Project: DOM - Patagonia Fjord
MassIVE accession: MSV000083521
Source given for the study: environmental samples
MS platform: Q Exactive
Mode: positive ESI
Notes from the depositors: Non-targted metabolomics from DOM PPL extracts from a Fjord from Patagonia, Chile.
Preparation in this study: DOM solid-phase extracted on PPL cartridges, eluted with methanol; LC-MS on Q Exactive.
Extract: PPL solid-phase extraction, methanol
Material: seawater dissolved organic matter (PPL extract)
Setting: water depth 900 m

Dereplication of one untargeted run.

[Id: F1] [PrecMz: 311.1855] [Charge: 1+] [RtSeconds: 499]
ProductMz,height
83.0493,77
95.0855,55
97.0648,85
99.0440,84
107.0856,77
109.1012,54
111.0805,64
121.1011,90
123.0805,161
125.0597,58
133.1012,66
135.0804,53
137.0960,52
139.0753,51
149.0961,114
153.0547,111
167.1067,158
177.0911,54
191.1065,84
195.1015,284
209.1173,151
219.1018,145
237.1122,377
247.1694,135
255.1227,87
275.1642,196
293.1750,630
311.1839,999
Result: Composition C17H27O5+; not identified further.
Peak formulas, by exact mass: 83.0493 = C5H7O+; 95.0855 = C7H11+; 97.0648 = C6H9O+; 99.0440 = C5H7O2+; 107.0856 = C8H11+; 109.1012 = C8H13+; 111.0805 = C7H11O+; 125.0597 = C7H9O2+ loss of C10H18O3; 137.0960 = C9H13O+ loss of C8H14O4; 139.0753 = C8H11O2+ loss of C9H16O3; 149.0961 = C10H13O+ loss of C7H14O4; 153.0547 = C8H9O3+ loss of C9H18O2; 167.1067 = C10H15O2+ loss of C7H12O3; 177.0911 = C11H13O2+ loss of C6H14O3; 191.1065 = C12H15O2+ loss of C5H12O3; 195.1015 = C11H15O3+ loss of C6H12O2; 209.1173 = C12H17O3+ loss of C5H10O2; 237.1122 = C13H17O4+ loss of C4H10O; 247.1694 = C16H23O2+ loss of CH2O2 + H2O; 255.1227 = C13H19O5+ loss of C4H8; 275.1642 = C17H23O3+ loss of 2 H2O; 293.1750 = C17H25O4+ loss of H2O; 311.1839 = C17H27O5+ precursor

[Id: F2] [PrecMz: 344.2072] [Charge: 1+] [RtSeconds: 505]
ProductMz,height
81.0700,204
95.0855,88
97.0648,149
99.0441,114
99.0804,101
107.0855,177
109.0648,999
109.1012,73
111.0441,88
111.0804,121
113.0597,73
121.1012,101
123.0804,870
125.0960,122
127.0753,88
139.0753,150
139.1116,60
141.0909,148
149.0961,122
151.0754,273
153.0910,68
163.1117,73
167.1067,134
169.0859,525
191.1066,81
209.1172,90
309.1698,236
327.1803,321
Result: Ion C17H30NO6+, likely [M+NH4]+ of C17H26O6; structure open.
Peak formulas, by exact mass: 81.0700 = C6H9+; 95.0855 = C7H11+; 97.0648 = C6H9O+; 99.0441 = C5H7O2+; 99.0804 = C6H11O+; 107.0855 = C8H11+; 109.0648 = C7H9O+; 109.1012 = C8H13+; 111.0441 = C6H7O2+; 111.0804 = C7H11O+; 113.0597 = C6H9O2+; 125.0960 = C8H13O+; 127.0753 = C7H11O2+; 139.0753 = C8H11O2+; 139.1116 = C9H15O+; 141.0909 = C8H13O2+; 149.0961 = C10H13O+ loss of C7H17NO5; 151.0754 = C9H11O2+ loss of C8H19NO4; 153.0910 = C9H13O2+ loss of C8H17NO4; 163.1117 = C11H15O+ loss of C6H15NO5; 167.1067 = C10H15O2+ loss of C7H15NO4; 169.0859 = C9H13O3+ loss of C8H17NO3; 209.1172 = C12H17O3+ loss of C5H13NO3; 309.1698 = C17H25O5+ loss of H2O + NH3; 327.1803 = C17H27O6+ loss of NH3

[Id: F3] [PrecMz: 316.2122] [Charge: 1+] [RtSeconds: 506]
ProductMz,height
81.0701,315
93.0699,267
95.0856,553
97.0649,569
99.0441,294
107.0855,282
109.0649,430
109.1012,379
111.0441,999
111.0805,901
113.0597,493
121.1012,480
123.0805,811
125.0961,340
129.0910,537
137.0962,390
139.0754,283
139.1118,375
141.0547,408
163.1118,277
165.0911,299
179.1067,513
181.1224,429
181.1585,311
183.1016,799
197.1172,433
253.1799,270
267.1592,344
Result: Composition C16H30NO5+; not identified further.
Peak formulas, by exact mass: 81.0701 = C6H9+; 93.0699 = C7H9+; 95.0856 = C7H11+; 97.0649 = C6H9O+; 99.0441 = C5H7O2+; 107.0855 = C8H11+; 109.0649 = C7H9O+; 109.1012 = C8H13+; 111.0441 = C6H7O2+; 111.0805 = C7H11O+; 113.0597 = C6H9O2+; 125.0961 = C8H13O+ loss of C8H17NO4; 129.0910 = C7H13O2+ loss of C9H17NO3; 137.0962 = C9H13O+ loss of C7H17NO4; 139.0754 = C8H11O2+ loss of C8H19NO3; 139.1118 = C9H15O+ loss of C7H15NO4; 141.0547 = C7H9O3+ loss of C9H21NO2; 163.1118 = C11H15O+ loss of C5H15NO4; 165.0911 = C10H13O2+ loss of C6H17NO3; 181.1224 = C11H17O2+ loss of C5H13NO3; 181.1585 = C12H21O+ loss of C4H9NO4; 183.1016 = C10H15O3+ loss of C6H15NO2; 197.1172 = C11H17O3+ loss of C5H13NO2; 253.1799 = C15H25O3+ loss of CH5NO2; 267.1592 = C15H23O4+ loss of CH7NO

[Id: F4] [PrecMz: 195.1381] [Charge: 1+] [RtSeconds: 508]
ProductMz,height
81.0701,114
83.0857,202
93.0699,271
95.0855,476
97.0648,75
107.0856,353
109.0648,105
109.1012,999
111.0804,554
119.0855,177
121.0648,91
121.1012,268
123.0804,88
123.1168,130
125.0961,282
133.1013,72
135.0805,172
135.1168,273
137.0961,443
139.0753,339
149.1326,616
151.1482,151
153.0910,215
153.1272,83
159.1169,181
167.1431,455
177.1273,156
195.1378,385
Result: Composition C12H19O2+; not identified further.
Peak formulas, by exact mass: 81.0701 = C6H9+ loss of C6H10O2; 83.0857 = C6H11+ loss of C6H8O2; 93.0699 = C7H9+ loss of C5H10O2; 95.0855 = C7H11+ loss of C5H8O2; 97.0648 = C6H9O+ loss of C6H10O; 107.0856 = C8H11+ loss of C4H8O2; 109.0648 = C7H9O+ loss of C5H10O; 109.1012 = C8H13+ loss of C4H6O2; 111.0804 = C7H11O+ loss of C5H8O; 119.0855 = C9H11+ loss of C3H8O2; 121.0648 = C8H9O+ loss of C4H10O; 123.1168 = C9H15+ loss of C3H4O2; 125.0961 = C8H13O+ loss of C4H6O; 135.1168 = C10H15+ loss of C2H4O2; 137.0961 = C9H13O+ loss of C3H6O; 139.0753 = C8H11O2+ loss of C4H8; 149.1326 = C11H17+ loss of CH2O2; 151.1482 = C11H19+ loss of CO2; 153.0910 = C9H13O2+ loss of C3H6; 153.1272 = C10H17O+ loss of C2H2O; 159.1169 = C12H15+ loss of 2 H2O; 167.1431 = C11H19O+ loss of CO; 177.1273 = C12H17O+ loss of H2O; 195.1378 = C12H19O2+ precursor

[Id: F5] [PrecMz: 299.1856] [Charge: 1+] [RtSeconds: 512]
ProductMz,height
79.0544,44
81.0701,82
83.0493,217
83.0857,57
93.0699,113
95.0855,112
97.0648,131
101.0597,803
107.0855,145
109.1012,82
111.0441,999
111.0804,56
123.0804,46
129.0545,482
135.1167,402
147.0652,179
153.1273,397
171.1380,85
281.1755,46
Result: Composition C16H27O5+; not identified further.
Peak formulas, by exact mass: 79.0544 = C6H7+; 81.0701 = C6H9+; 83.0493 = C5H7O+; 83.0857 = C6H11+; 93.0699 = C7H9+; 95.0855 = C7H11+; 97.0648 = C6H9O+; 101.0597 = C5H9O2+ loss of C11H18O3; 107.0855 = C8H11+ loss of C8H16O5; 109.1012 = C8H13+ loss of C8H14O5; 111.0441 = C6H7O2+ loss of C10H20O3; 111.0804 = C7H11O+ loss of C9H16O4; 129.0545 = C6H9O3+ loss of C10H18O2; 135.1167 = C10H15+ loss of C6H12O5; 147.0652 = C6H11O4+ loss of C10H16O; 153.1273 = C10H17O+ loss of C6H10O4; 171.1380 = C10H19O2+ loss of C6H8O3; 281.1755 = C16H25O4+ loss of H2O
